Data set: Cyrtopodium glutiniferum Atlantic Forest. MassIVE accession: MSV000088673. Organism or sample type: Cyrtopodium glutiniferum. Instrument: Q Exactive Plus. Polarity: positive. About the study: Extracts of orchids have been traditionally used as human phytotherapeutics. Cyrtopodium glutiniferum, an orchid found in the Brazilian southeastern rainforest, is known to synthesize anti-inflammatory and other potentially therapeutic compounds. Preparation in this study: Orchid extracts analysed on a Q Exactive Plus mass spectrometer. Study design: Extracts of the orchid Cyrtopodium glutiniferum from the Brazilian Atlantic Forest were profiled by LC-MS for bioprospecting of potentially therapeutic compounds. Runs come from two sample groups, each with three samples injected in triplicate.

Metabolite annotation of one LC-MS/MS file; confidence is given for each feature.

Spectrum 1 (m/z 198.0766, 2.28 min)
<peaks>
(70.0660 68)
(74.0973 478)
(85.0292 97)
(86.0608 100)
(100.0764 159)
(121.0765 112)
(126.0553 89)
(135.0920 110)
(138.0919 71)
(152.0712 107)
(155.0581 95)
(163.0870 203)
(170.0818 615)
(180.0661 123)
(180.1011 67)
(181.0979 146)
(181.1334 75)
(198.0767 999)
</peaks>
The ion is C9H12NO4+. Confidence 0.99.
Assigned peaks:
  m/z 198.0767 C9H12NO4+ precursor
  m/z 180.0661 C9H10NO3+ loss of H2O
  m/z 170.0818 C8H12NO3+ loss of CO
  m/z 155.0581 C7H9NO3+•
  m/z 152.0712 C8H10NO2+ loss of CH2O2
  m/z 126.0553 C6H8NO2+ loss of C3H4O2
  m/z 100.0764 C5H10NO+ loss of C4H2O3
  m/z 86.0608 C4H8NO+
  m/z 85.0292 C4H5O2+
  m/z 70.0660 C4H8N+

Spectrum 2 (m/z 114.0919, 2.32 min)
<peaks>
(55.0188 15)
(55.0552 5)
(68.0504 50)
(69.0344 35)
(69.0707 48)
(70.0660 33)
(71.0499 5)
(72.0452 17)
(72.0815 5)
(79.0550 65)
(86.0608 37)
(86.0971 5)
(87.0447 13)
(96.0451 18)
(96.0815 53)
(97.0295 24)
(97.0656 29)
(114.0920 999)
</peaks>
The ion is C6H12NO+. Confidence 1.00.
Assigned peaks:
  m/z 114.0920 C6H12NO+ precursor
  m/z 97.0656 C6H9O+ loss of NH3
  m/z 96.0815 C6H10N+ loss of H2O
  m/z 86.0971 C5H12N+ loss of CO
  m/z 86.0608 C4H8NO+ loss of C2H4
  m/z 79.0550 C6H7+ loss of H2O + NH3
  m/z 72.0815 C4H10N+ loss of C2H2O
  m/z 72.0452 C3H6NO+ loss of C3H6
  m/z 71.0499 C4H7O+ loss of C2H5N
  m/z 70.0660 C4H8N+ loss of C2H4O
  m/z 69.0707 C5H9+ loss of CH3NO
  m/z 69.0344 C4H5O+ loss of C2H7N
  m/z 68.0504 C4H6N+ loss of C2H6O
  m/z 55.0552 C4H7+ loss of C2H5NO
  m/z 55.0188 C3H3O+ loss of C3H9N

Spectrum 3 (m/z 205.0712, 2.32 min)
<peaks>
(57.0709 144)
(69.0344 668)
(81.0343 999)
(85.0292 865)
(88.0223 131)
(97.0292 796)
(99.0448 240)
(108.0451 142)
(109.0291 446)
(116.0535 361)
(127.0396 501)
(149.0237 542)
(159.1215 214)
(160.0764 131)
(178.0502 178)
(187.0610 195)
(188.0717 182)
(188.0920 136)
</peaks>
The ion is C8H13O6+. Confidence 0.99.
Assigned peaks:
  m/z 187.0610 C8H11O5+ loss of H2O
  m/z 127.0396 C6H7O3+ loss of C2H6O3
  m/z 109.0291 C6H5O2+ loss of C2H8O4
  m/z 99.0448 C5H7O2+
  m/z 97.0292 C5H5O2+
  m/z 85.0292 C4H5O2+
  m/z 81.0343 C5H5O+
  m/z 69.0344 C4H5O+
  m/z 57.0709 C4H9+

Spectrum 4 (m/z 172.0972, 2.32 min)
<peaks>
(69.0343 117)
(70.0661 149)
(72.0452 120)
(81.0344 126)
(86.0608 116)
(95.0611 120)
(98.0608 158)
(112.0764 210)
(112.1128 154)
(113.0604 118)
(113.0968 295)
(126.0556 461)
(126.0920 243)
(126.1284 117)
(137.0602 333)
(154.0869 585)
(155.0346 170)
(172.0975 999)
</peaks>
The ion is C8H14NO3+. Confidence 0.99.
Assigned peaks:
  m/z 172.0975 C8H14NO3+ precursor
  m/z 154.0869 C8H12NO2+ loss of H2O
  m/z 137.0602 C8H9O2+ loss of H2O + NH3
  m/z 126.0920 C7H12NO+ loss of CH2O2
  m/z 126.0556 C6H8NO2+ loss of C2H6O
  m/z 113.0968 C7H13O+ loss of CHNO2
  m/z 113.0604 C6H9O2+ loss of C2H5NO
  m/z 112.0764 C6H10NO+ loss of C2H4O2
  m/z 98.0608 C5H8NO+ loss of C3H6O2
  m/z 86.0608 C4H8NO+ loss of C4H6O2
  m/z 81.0344 C5H5O+ loss of C3H9NO2
  m/z 72.0452 C3H6NO+
  m/z 70.0661 C4H8N+
  m/z 69.0343 C4H5O+

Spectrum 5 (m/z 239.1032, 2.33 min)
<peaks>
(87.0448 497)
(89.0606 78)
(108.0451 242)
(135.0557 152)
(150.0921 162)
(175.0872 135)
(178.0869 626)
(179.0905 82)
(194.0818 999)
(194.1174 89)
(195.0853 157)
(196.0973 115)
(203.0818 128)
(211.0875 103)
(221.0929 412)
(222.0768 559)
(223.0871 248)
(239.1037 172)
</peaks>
The ion is C11H15N2O4+. Confidence 0.99.
Assigned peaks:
  m/z 239.1037 C11H15N2O4+ precursor
  m/z 222.0768 C11H12NO4+ loss of NH3
  m/z 221.0929 C11H13N2O3+ loss of H2O
  m/z 203.0818 C11H11N2O2+ loss of 2 H2O
  m/z 196.0973 C10H14NO3+ loss of HNCO
  m/z 194.0818 C10H12NO3+ loss of CH3NO
  m/z 178.0869 C10H12NO2+ loss of CH3NO2
  m/z 175.0872 C10H11N2O+ loss of CH2O2 + H2O
  m/z 150.0921 C9H12NO+ loss of C2H3NO3
  m/z 135.0557 C7H7N2O+
  m/z 108.0451 C6H6NO+
  m/z 89.0606 C4H9O2+
  m/z 87.0448 C4H7O2+

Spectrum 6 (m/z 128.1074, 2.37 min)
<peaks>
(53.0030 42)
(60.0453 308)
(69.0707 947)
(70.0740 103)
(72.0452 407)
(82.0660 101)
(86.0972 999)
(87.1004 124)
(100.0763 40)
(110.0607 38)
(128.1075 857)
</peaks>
The ion is C7H14NO+. Confidence 1.00.
Assigned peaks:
  m/z 128.1075 C7H14NO+ precursor
  m/z 100.0763 C5H10NO+ loss of C2H4
  m/z 86.0972 C5H12N+ loss of C2H2O
  m/z 82.0660 C5H8N+ loss of C2H6O
  m/z 72.0452 C3H6NO+ loss of C4H8
  m/z 69.0707 C5H9+ loss of C2H5NO
  m/z 60.0453 C2H6NO+ loss of C5H8
  m/z 53.0030 C3HO+ loss of C4H13N

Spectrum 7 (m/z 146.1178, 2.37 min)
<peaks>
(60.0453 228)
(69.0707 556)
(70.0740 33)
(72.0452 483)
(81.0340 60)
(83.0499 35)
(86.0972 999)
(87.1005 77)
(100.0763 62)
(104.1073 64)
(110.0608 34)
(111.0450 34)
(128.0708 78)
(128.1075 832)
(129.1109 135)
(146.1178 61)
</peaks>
The ion is C7H16NO2+. Confidence 1.00.
Assigned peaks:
  m/z 146.1178 C7H16NO2+ precursor
  m/z 128.1075 C7H14NO+ loss of H2O
  m/z 104.1073 C5H14NO+ loss of C2H2O
  m/z 100.0763 C5H10NO+ loss of C2H6O
  m/z 86.0972 C5H12N+ loss of C2H4O2
  m/z 72.0452 C3H6NO+ loss of C4H10O
  m/z 69.0707 C5H9+ loss of C2H7NO2
  m/z 60.0453 C2H6NO+ loss of C5H10O

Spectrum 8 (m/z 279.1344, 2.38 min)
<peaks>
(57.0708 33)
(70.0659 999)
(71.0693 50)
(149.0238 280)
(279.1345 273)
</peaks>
Ion C14H19N2O4+, likely [M+H]+ of C14H18N2O4; structure open. Likely class: Carboxylic acids and derivatives. Confidence 0.99.
Candidates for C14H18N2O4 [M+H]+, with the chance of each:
  prolyltyrosine, O=C(O)C(Cc1ccc(O)cc1)NC(=O)C1CCCN1: 49%
  O=CN(C1CCCN1)C(Cc1ccc(O)cc1)C(=O)O: 3%
  other: 48%
Assigned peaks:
  m/z 279.1345 C14H19N2O4+ precursor
  m/z 149.0238 C8H5O3+
  m/z 70.0659 C4H8N+

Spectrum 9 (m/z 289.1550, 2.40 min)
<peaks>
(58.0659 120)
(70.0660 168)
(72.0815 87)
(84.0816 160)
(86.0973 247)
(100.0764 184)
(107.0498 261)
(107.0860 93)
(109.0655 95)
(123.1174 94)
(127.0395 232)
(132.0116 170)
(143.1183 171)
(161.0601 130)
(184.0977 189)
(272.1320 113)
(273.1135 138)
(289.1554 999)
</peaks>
Best ion formula, uncertain: C16H21N2O3+. Confidence 0.65.
Assigned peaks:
  m/z 289.1554 C16H21N2O3+ precursor
  m/z 184.0977 C9H14NO3+
  m/z 161.0601 C10H9O2+
  m/z 143.1183 C7H15N2O+
  m/z 127.0395 C6H7O3+
  m/z 123.1174 C9H15+
  m/z 109.0655 C7H9O+
  m/z 107.0860 C8H11+
  m/z 107.0498 C7H7O+
  m/z 100.0764 C5H10NO+
  m/z 86.0973 C5H12N+
  m/z 84.0816 C5H10N+
  m/z 72.0815 C4H10N+
  m/z 70.0660 C4H8N+
  m/z 58.0659 C3H8N+

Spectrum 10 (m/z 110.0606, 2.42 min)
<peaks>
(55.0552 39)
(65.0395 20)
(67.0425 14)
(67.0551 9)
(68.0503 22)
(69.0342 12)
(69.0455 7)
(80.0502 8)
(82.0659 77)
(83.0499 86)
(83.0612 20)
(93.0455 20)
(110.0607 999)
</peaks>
The ion is C6H8NO+. Confidence 0.95.
Assigned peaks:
  m/z 110.0607 C6H8NO+ precursor
  m/z 83.0499 C5H7O+ loss of HCN
  m/z 82.0659 C5H8N+ loss of CO
  m/z 80.0502 C5H6N+ loss of CH2O
  m/z 69.0342 C4H5O+ loss of C2H3N
  m/z 68.0503 C4H6N+ loss of C2H2O
  m/z 67.0551 C5H7+ loss of HNCO
  m/z 65.0395 C5H5+ loss of CH3NO
  m/z 55.0552 C4H7+ loss of C2HNO

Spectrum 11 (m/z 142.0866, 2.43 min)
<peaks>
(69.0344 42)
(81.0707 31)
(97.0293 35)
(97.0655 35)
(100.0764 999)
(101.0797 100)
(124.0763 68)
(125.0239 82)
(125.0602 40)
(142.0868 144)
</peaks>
The ion is C7H12NO2+. Confidence 1.00.
Assigned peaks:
  m/z 142.0868 C7H12NO2+ precursor
  m/z 125.0602 C7H9O2+ loss of NH3
  m/z 124.0763 C7H10NO+ loss of H2O
  m/z 100.0764 C5H10NO+ loss of C2H2O
  m/z 69.0344 C4H5O+ loss of C3H7NO

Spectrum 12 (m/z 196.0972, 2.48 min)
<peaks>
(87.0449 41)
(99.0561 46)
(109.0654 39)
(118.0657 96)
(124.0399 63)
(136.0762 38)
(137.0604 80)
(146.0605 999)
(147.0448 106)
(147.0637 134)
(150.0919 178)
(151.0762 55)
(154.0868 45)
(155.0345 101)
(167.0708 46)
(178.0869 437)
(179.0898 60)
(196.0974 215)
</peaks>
Ion C10H14NO3+, likely [M+H]+ of C10H13NO3; structure open. Confidence 0.98.
Assigned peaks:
  m/z 196.0974 C10H14NO3+ precursor
  m/z 178.0869 C10H12NO2+ loss of H2O
  m/z 167.0708 C9H11O3+ loss of CH3N
  m/z 154.0868 C8H12NO2+ loss of C2H2O
  m/z 151.0762 C9H11O2+ loss of CH3NO
  m/z 150.0919 C9H12NO+ loss of CH2O2
  m/z 147.0448 C9H7O2+ loss of CH7NO
  m/z 146.0605 C9H8NO+ loss of CH6O2
  m/z 137.0604 C8H9O2+ loss of C2H5NO
  m/z 124.0399 C6H6NO2+ loss of C4H8O
  m/z 118.0657 C8H8N+ loss of C2H6O3
  m/z 87.0449 C4H7O2+

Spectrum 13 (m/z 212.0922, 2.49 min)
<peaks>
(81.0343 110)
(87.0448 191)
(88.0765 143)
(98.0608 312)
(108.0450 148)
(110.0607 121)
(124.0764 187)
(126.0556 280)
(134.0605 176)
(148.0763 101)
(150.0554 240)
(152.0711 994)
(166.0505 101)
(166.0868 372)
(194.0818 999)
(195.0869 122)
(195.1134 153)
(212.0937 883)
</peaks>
Ion C10H14NO4+, likely [M+H]+ of C10H13NO4; structure open. Confidence 0.84.
Assigned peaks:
  m/z 212.0937 C10H14NO4+ precursor
  m/z 194.0818 C10H12NO3+ loss of H2O
  m/z 166.0868 C9H12NO2+ loss of CH2O2
  m/z 166.0505 C8H8NO3+ loss of C2H6O
  m/z 152.0711 C8H10NO2+ loss of C2H4O2
  m/z 150.0554 C8H8NO2+ loss of C2H6O2
  m/z 148.0763 C9H10NO+ loss of CH2O2 + H2O
  m/z 134.0605 C8H8NO+ loss of C2H6O3
  m/z 126.0556 C6H8NO2+ loss of C4H6O2
  m/z 124.0764 C7H10NO+ loss of C3H4O3
  m/z 110.0607 C6H8NO+
  m/z 108.0450 C6H6NO+
  m/z 98.0608 C5H8NO+
  m/z 88.0765 C4H10NO+
  m/z 87.0448 C4H7O2+
  m/z 81.0343 C5H5O+

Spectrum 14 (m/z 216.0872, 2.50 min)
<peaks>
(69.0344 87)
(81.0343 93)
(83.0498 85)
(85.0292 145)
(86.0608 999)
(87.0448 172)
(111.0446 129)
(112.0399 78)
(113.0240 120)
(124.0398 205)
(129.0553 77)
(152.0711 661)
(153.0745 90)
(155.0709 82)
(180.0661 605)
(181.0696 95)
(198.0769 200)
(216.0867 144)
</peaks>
Ion C9H14NO5+, likely [M+H]+ of C9H13NO5; structure open. Confidence 0.82.
Assigned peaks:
  m/z 216.0867 C9H14NO5+ precursor
  m/z 198.0769 C9H12NO4+ loss of H2O
  m/z 180.0661 C9H10NO3+ loss of 2 H2O
  m/z 155.0709 C8H11O3+ loss of CH3NO2
  m/z 152.0711 C8H10NO2+ loss of CH2O2 + H2O
  m/z 129.0553 C6H9O3+ loss of C3H5NO2
  m/z 124.0398 C6H6NO2+ loss of C3H8O3
  m/z 113.0240 C5H5O3+
  m/z 112.0399 C5H6NO2+
  m/z 111.0446 C6H7O2+
  m/z 87.0448 C4H7O2+
  m/z 86.0608 C4H8NO+
  m/z 85.0292 C4H5O2+
  m/z 83.0498 C5H7O+
  m/z 81.0343 C5H5O+
  m/z 69.0344 C4H5O+

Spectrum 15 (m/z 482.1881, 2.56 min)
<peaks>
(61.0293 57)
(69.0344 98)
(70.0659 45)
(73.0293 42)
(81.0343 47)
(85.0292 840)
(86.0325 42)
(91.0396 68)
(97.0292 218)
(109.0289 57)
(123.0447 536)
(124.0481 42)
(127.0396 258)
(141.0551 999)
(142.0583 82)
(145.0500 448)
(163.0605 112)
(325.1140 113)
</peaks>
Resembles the [M+NH4]+ spectrum of Orcinol gentiobioside (Cc1cc(O)cc(OC2OC(COC3OC(CO)C(O)C(O)C3O)C(O)C(O)C2O)c1, m/z 466.1919); the precursor differs by +O. So [M+NH4]+ of C19H28O13. Most simply an extra oxygen (hydroxylated or oxidized form), position undetermined. The link is tentative.
Assigned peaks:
  m/z 325.1140 C12H21O10+
  m/z 163.0605 C6H11O5+
  m/z 145.0500 C6H9O4+
  m/z 141.0551 C7H9O3+
  m/z 127.0396 C6H7O3+
  m/z 123.0447 C7H7O2+
  m/z 109.0289 C6H5O2+
  m/z 97.0292 C5H5O2+
  m/z 85.0292 C4H5O2+
  m/z 81.0343 C5H5O+
  m/z 73.0293 C3H5O2+
  m/z 69.0344 C4H5O+
  m/z 61.0293 C2H5O2+

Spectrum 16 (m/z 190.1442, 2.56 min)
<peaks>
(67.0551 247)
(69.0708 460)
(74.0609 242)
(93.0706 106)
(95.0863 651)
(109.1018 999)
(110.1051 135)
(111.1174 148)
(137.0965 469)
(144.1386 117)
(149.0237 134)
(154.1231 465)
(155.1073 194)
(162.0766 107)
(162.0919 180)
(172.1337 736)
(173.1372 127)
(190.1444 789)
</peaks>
Ion C9H20NO3+, likely [M+H]+ of C9H19NO3; structure open. Confidence 0.93.
Assigned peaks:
  m/z 190.1444 C9H20NO3+ precursor
  m/z 172.1337 C9H18NO2+ loss of H2O
  m/z 155.1073 C9H15O2+ loss of H2O + NH3
  m/z 154.1231 C9H16NO+ loss of 2 H2O
  m/z 144.1386 C8H18NO+ loss of CH2O2
  m/z 137.0965 C9H13O+ loss of 2 H2O + NH3
  m/z 111.1174 C8H15+ loss of CH5NO3
  m/z 109.1018 C8H13+ loss of CH7NO3
  m/z 95.0863 C7H11+ loss of C2H9NO3
  m/z 93.0706 C7H9+ loss of C2H11NO3
  m/z 74.0609 C3H8NO+
  m/z 69.0708 C5H9+
  m/z 67.0551 C5H7+

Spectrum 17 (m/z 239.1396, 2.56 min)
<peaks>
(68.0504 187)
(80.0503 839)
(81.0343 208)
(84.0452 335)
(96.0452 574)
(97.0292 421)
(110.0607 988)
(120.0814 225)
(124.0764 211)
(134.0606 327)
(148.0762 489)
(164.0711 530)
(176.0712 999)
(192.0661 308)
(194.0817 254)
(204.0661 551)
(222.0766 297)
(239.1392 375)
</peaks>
Best ion formula, uncertain: C12H19N2O3+. Confidence 0.79.
Assigned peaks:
  m/z 239.1392 C12H19N2O3+ precursor
  m/z 194.0817 C10H12NO3+ loss of C2H7N
  m/z 176.0712 C10H10NO2+ loss of C2H9NO
  m/z 164.0711 C9H10NO2+ loss of C3H9NO
  m/z 148.0762 C9H10NO+ loss of C3H9NO2
  m/z 134.0606 C8H8NO+
  m/z 124.0764 C7H10NO+
  m/z 120.0814 C8H10N+
  m/z 110.0607 C6H8NO+
  m/z 97.0292 C5H5O2+
  m/z 96.0452 C5H6NO+
  m/z 84.0452 C4H6NO+
  m/z 81.0343 C5H5O+
  m/z 80.0503 C5H6N+
  m/z 68.0504 C4H6N+

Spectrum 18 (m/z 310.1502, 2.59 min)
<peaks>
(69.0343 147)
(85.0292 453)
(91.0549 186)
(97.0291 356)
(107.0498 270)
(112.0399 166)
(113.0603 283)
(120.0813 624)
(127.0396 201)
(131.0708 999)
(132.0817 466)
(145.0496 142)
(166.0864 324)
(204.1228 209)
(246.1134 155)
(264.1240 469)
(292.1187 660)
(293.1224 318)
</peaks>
The ion is C12H24NO8+. Confidence 1.00.
Assigned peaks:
  m/z 166.0864 C9H12NO2+
  m/z 145.0496 C6H9O4+
  m/z 131.0708 C6H11O3+
  m/z 127.0396 C6H7O3+
  m/z 113.0603 C6H9O2+
  m/z 107.0498 C7H7O+
  m/z 97.0291 C5H5O2+
  m/z 91.0549 C7H7+
  m/z 85.0292 C4H5O2+
  m/z 69.0343 C4H5O+

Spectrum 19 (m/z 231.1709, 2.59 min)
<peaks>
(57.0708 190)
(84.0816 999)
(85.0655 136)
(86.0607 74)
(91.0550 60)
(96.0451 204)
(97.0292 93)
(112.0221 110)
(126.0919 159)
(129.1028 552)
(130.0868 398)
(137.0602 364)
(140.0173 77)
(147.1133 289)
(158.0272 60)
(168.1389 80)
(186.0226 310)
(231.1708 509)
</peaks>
Ion C11H23N2O3+, likely [M+H]+ of C11H22N2O3; structure open. Likely class: Carboxylic acids and derivatives. Confidence 0.91.
Candidates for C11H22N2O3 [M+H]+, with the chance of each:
  6-amino-2-(3-methylbutanoylamino)hexanoic acid, CC(C)CC(=O)NC(CCCCN)C(=O)O: 12%
  Lys-C5:0, CCCCC(=O)NC(CCCCN)C(=O)O (in silico): 12%
  2-amino-6-(pentanoylamino)hexanoic acid, CCCCC(=O)NCCCCC(N)C(=O)O (in silico): 3%
  other: 73%
Assigned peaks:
  m/z 231.1708 C11H23N2O3+ precursor
  m/z 168.1389 C10H18NO+ loss of CH5NO2
  m/z 147.1133 C6H15N2O2+ loss of C5H8O
  m/z 130.0868 C6H12NO2+
  m/z 129.1028 C6H13N2O+
  m/z 126.0919 C7H12NO+
  m/z 97.0292 C5H5O2+
  m/z 96.0451 C5H6NO+
  m/z 91.0550 C7H7+
  m/z 86.0607 C4H8NO+
  m/z 85.0655 C5H9O+
  m/z 84.0816 C5H10N+
  m/z 57.0708 C4H9+

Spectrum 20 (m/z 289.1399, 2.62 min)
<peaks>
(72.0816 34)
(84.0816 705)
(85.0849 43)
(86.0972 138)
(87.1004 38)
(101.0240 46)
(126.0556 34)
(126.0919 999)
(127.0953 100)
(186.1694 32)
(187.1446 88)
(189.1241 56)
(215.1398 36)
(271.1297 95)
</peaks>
Ion C12H21N2O6+, likely [M+H]+ of C12H20N2O6; structure open. Likely class: Carboxylic acids and derivatives. Confidence 0.98.
Candidates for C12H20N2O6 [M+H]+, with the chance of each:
  6-acetamido-2-(3-carboxypropanoylamino)hexanoic acid, CC(=O)NCCCCC(NC(=O)CCC(=O)O)C(=O)O (in silico): 15%
  CC(=O)NC(CCCCNC(=O)CCC(=O)O)C(=O)O (in silico): 5%
  other: 80%
Assigned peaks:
  m/z 271.1297 C12H19N2O5+ loss of H2O
  m/z 189.1241 C8H17N2O3+
  m/z 187.1446 C9H19N2O2+
  m/z 126.0919 C7H12NO+
  m/z 101.0240 C4H5O3+
  m/z 86.0972 C5H12N+
  m/z 84.0816 C5H10N+

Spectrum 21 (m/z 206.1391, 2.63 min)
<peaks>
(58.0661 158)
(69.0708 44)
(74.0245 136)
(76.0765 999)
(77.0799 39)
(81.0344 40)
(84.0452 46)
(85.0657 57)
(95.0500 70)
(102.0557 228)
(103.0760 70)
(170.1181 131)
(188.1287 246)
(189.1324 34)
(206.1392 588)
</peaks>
Level 2: Dexpanthenol | C9H19NO4 | [M+H]+ | C(=O)(NCCCO)C(O)C(C)(C)CO.
Assigned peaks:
  m/z 206.1392 C9H20NO4+ precursor
  m/z 188.1287 C9H18NO3+ loss of H2O
  m/z 170.1181 C9H16NO2+ loss of 2 H2O
  m/z 103.0760 C5H11O2+ from *C(O)C(C)(C)CO
  m/z 102.0557 C4H8NO2+ from *C(=O)NCCCO
  m/z 95.0500 C6H7O+
  m/z 85.0657 C5H9O+
  m/z 84.0452 C4H6NO+
  m/z 76.0765 C3H10NO+
  m/z 74.0245 C2H4NO2+
  m/z 69.0708 C5H9+
  m/z 58.0661 C3H8N+

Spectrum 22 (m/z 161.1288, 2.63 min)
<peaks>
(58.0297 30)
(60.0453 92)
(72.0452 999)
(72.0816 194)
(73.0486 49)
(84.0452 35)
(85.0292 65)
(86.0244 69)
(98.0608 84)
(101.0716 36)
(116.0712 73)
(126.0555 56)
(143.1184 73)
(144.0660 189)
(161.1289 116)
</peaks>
The ion is C7H17N2O2+. Confidence 1.00.
Assigned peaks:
  m/z 161.1289 C7H17N2O2+ precursor
  m/z 143.1184 C7H15N2O+ loss of H2O
  m/z 116.0712 C5H10NO2+ loss of C2H7N
  m/z 98.0608 C5H8NO+ loss of C2H9NO
  m/z 86.0244 C3H4NO2+ loss of C4H13N
  m/z 85.0292 C4H5O2+ loss of C3H12N2
  m/z 72.0816 C4H10N+ loss of C3H7NO2
  m/z 72.0452 C3H6NO+ loss of C4H11NO
  m/z 60.0453 C2H6NO+

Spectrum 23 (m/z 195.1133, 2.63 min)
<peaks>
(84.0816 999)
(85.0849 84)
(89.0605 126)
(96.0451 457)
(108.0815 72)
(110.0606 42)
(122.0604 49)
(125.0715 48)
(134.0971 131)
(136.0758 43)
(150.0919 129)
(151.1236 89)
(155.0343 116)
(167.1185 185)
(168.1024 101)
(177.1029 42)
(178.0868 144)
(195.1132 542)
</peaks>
The ion is C10H15N2O2+. Confidence 1.00.
Assigned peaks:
  m/z 195.1132 C10H15N2O2+ precursor
  m/z 178.0868 C10H12NO2+ loss of NH3
  m/z 177.1029 C10H13N2O+ loss of H2O
  m/z 168.1024 C9H14NO2+ loss of HCN
  m/z 167.1185 C9H15N2O+ loss of CO
  m/z 151.1236 C9H15N2+ loss of CO2
  m/z 150.0919 C9H12NO+ loss of CH3NO
  m/z 136.0758 C8H10NO+ loss of C2H5NO
  m/z 134.0971 C9H12N+ loss of CH3NO2
  m/z 125.0715 C6H9N2O+ loss of C4H6O
  m/z 122.0604 C7H8NO+ loss of C3H7NO
  m/z 110.0606 C6H8NO+ loss of C4H7NO
  m/z 108.0815 C7H10N+ loss of C3H5NO2
  m/z 96.0451 C5H6NO+ loss of C5H9NO
  m/z 84.0816 C5H10N+

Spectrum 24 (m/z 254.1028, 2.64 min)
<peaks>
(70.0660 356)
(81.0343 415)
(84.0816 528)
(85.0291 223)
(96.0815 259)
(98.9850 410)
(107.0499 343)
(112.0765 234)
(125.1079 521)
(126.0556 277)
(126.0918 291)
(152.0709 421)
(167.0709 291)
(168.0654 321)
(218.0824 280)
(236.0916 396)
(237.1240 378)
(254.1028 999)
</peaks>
The ion is C12H16NO5+. Confidence 0.96.
Assigned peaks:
  m/z 254.1028 C12H16NO5+ precursor
  m/z 218.0824 C12H12NO3+ loss of 2 H2O
  m/z 168.0654 C8H10NO3+ loss of C4H6O2
  m/z 167.0709 C9H11O3+ loss of C3H5NO2
  m/z 152.0709 C8H10NO2+
  m/z 126.0918 C7H12NO+
  m/z 126.0556 C6H8NO2+
  m/z 112.0765 C6H10NO+
  m/z 107.0499 C7H7O+
  m/z 96.0815 C6H10N+
  m/z 85.0291 C4H5O2+
  m/z 84.0816 C5H10N+
  m/z 81.0343 C5H5O+
  m/z 70.0660 C4H8N+

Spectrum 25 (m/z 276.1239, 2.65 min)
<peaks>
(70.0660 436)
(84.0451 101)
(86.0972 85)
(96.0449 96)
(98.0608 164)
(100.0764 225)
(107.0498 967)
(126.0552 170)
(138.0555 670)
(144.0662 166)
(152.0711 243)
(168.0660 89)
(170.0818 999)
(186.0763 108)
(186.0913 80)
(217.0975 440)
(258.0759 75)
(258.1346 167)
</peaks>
The ion is C15H18NO4+. Confidence 0.91.
Assigned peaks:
  m/z 186.0913 C12H12NO+ loss of C3H6O3
  m/z 186.0763 C8H12NO4+ loss of C7H6
  m/z 170.0818 C8H12NO3+
  m/z 168.0660 C8H10NO3+
  m/z 152.0711 C8H10NO2+
  m/z 144.0662 C6H10NO3+
  m/z 138.0555 C7H8NO2+
  m/z 126.0552 C6H8NO2+
  m/z 107.0498 C7H7O+
  m/z 100.0764 C5H10NO+
  m/z 98.0608 C5H8NO+
  m/z 96.0449 C5H6NO+
  m/z 86.0972 C5H12N+
  m/z 84.0451 C4H6NO+
  m/z 70.0660 C4H8N+

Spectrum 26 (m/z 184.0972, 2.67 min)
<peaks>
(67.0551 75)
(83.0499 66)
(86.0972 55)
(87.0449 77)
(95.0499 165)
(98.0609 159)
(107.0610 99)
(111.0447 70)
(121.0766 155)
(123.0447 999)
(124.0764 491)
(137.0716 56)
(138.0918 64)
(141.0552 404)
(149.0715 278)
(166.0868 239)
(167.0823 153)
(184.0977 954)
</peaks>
The ion is C9H14NO3+. Confidence 1.00.
Assigned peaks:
  m/z 184.0977 C9H14NO3+ precursor
  m/z 166.0868 C9H12NO2+ loss of H2O
  m/z 141.0552 C7H9O3+ loss of C2H5N
  m/z 138.0918 C8H12NO+ loss of CH2O2
  m/z 124.0764 C7H10NO+ loss of C2H4O2
  m/z 123.0447 C7H7O2+ loss of C2H7NO
  m/z 111.0447 C6H7O2+ loss of C3H7NO
  m/z 98.0609 C5H8NO+ loss of C4H6O2
  m/z 95.0499 C6H7O+ loss of C3H7NO2
  m/z 87.0449 C4H7O2+ loss of C5H7NO
  m/z 86.0972 C5H12N+ loss of C4H2O3
  m/z 83.0499 C5H7O+
  m/z 67.0551 C5H7+

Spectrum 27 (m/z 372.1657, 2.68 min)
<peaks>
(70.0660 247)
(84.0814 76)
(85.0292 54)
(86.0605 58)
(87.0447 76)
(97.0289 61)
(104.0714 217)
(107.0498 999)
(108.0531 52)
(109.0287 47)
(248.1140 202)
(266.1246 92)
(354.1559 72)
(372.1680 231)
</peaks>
The ion is C17H26NO8+. Confidence 0.99.
Assigned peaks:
  m/z 372.1680 C17H26NO8+ precursor
  m/z 354.1559 C17H24NO7+ loss of H2O
  m/z 266.1246 C10H20NO7+
  m/z 248.1140 C10H18NO6+
  m/z 109.0287 C6H5O2+
  m/z 107.0498 C7H7O+
  m/z 104.0714 C4H10NO2+
  m/z 97.0289 C5H5O2+
  m/z 87.0447 C4H7O2+
  m/z 86.0605 C4H8NO+
  m/z 85.0292 C4H5O2+
  m/z 84.0814 C5H10N+
  m/z 70.0660 C4H8N+

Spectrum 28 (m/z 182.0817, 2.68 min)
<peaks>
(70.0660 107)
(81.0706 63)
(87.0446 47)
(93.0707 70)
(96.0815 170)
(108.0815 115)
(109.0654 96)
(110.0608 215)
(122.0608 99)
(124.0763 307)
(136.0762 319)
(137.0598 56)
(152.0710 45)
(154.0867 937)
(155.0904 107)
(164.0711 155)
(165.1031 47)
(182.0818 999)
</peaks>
The ion is C9H12NO3+. Confidence 0.99.
Assigned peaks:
  m/z 182.0818 C9H12NO3+ precursor
  m/z 164.0711 C9H10NO2+ loss of H2O
  m/z 154.0867 C8H12NO2+ loss of CO
  m/z 152.0710 C8H10NO2+ loss of CH2O
  m/z 137.0598 C8H9O2+ loss of CH3NO
  m/z 136.0762 C8H10NO+ loss of CH2O2
  m/z 124.0763 C7H10NO+ loss of C2H2O2
  m/z 122.0608 C7H8NO+ loss of C2H4O2
  m/z 110.0608 C6H8NO+ loss of C3H4O2
  m/z 109.0654 C7H9O+ loss of C2H3NO2
  m/z 108.0815 C7H10N+ loss of C2H2O3
  m/z 96.0815 C6H10N+ loss of C3H2O3
  m/z 93.0707 C7H9+ loss of C2H3NO3
  m/z 87.0446 C4H7O2+ loss of C5H5NO
  m/z 81.0706 C6H9+
  m/z 70.0660 C4H8N+

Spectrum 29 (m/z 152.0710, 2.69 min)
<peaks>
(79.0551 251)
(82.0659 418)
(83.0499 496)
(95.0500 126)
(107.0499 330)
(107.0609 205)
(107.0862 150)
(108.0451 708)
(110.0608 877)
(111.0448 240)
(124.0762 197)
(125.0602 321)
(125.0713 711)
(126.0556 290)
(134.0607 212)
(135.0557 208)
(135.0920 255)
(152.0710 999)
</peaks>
The ion is C8H10NO2+. Confidence 1.00.
Assigned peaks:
  m/z 152.0710 C8H10NO2+ precursor
  m/z 134.0607 C8H8NO+ loss of H2O
  m/z 126.0556 C6H8NO2+ loss of C2H2
  m/z 125.0602 C7H9O2+ loss of HCN
  m/z 124.0762 C7H10NO+ loss of CO
  m/z 111.0448 C6H7O2+ loss of C2H3N
  m/z 110.0608 C6H8NO+ loss of C2H2O
  m/z 108.0451 C6H6NO+ loss of C2H4O
  m/z 107.0499 C7H7O+ loss of CH3NO
  m/z 95.0500 C6H7O+ loss of C2H3NO
  m/z 83.0499 C5H7O+ loss of C3H3NO
  m/z 82.0659 C5H8N+ loss of C3H2O2
  m/z 79.0551 C6H7+ loss of C2H3NO2
